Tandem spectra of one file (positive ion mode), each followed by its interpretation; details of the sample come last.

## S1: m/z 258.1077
104.1068, 1000 C5H14NO+ loss of C3H7O5P / 124.9998, 64 C2H6O4P+ loss of C6H15NO2 / 184.0735, 125 C5H15NO4P+ loss of C3H6O2 / 258.1084, 708 precursor
-> Composition C8H21NO6P+; not identified further. Class: Glycerophospholipids. It comes off at 2.4 min.

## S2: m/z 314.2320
85.0269, 293 / 153.0872, 119 / 255.1578, 1000 C14H23O4+ loss of C3H9N
-> Composition C17H32NO4+; not identified further. It comes off at 3.1 min.

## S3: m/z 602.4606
101.0593, 164 C5H9O2+ / 111.0438, 380 C6H7O2+ / 129.0545, 353 C6H9O3+ / 215.1276, 442 C11H19O4+ / 321.2397, 111 / 322.2435, 41 / 327.2524, 1000 C19H35O4+ / 465.1559, 47
-> Likely formula C33H60O8 ([M+NH4]+, ion C33H64NO8+). It comes off at 11.6 min.
Candidates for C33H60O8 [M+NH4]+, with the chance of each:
- 0.11 CCCCC(CC)COC(=O)CCCCC(=O)OCC(C)(C)COC(=O)CCCCC(=O)OCC(CC)CCCC (in silico)
- 0.89 something else

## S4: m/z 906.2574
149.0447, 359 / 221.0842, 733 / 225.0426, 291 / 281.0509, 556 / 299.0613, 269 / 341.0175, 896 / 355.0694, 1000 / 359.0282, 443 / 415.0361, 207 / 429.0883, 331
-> No annotation. It comes off at 23.8 min.

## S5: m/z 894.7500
95.0852, 122 C7H11+ / 121.1010, 83 C9H13+ / 313.2733, 116 C19H37O3+ / 549.4875, 1000 C35H65O4+ / 573.4875, 143 C37H65O4+ / 575.5030, 143 C37H67O4+ / 595.4711, 104 C39H63O4+ / 621.4868, 254 C41H65O4+ / 623.5026, 200 C41H67O4+ / 649.5182, 91 C43H69O4+
-> triacylglycerol; TG 54:7; C57H96O6; [M+NH4]+. It comes off at 26.7 min.

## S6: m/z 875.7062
549.4877, 62 / 571.4695, 72 / 575.5031, 32 / 593.4538, 34 / 595.4690, 36 / 597.4868, 90 / 599.5021, 29 / 619.4690, 117 C39H64NaO4+ / 621.4844, 44 / 875.7082, 1000 precursor
-> Likely formula C55H96O6 ([M+Na]+, ion C55H96NaO6+). It comes off at 26.8 min.

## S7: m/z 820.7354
521.4430, 272 C32H59NO4+• / 523.4617, 1000 / 547.4568, 876 C34H61NO4+• / 549.4879, 342 C35H65O4+ / 575.5125, 584 / 577.5018, 109 / 803.7091, 100 C51H95O6+ loss of NH3
-> Composition C51H98NO6+; not identified further. It comes off at 27.0 min.

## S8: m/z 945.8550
604.5529, 389 / 618.4240, 240 / 632.4644, 212 / 645.6074, 420 C42H79NO3+• / 646.5610, 1000 C40H74N2O4+• / 648.5521, 339 C40H74NO5+ / 672.5214, 189 / 885.7435, 298 / 927.6860, 611 / 928.7261, 635
-> Composition C59H113N2O6+; not identified further. Another ion of the same compound would help confirm this. It comes off at 28.5 min.

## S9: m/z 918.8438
575.4837, 122 / 591.5363, 149 C38H71O4+ / 603.5342, 364 C39H71O4+ / 605.5219, 385 / 617.5432, 447 / 619.5311, 1000 C39H71O5+ / 621.5693, 244 / 631.5601, 160 / 645.5507, 248 / 901.8123, 165
-> Composition C58H112NO6+; not identified further. It comes off at 28.6 min.

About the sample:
MS platform: LTQ Velos ETD
Study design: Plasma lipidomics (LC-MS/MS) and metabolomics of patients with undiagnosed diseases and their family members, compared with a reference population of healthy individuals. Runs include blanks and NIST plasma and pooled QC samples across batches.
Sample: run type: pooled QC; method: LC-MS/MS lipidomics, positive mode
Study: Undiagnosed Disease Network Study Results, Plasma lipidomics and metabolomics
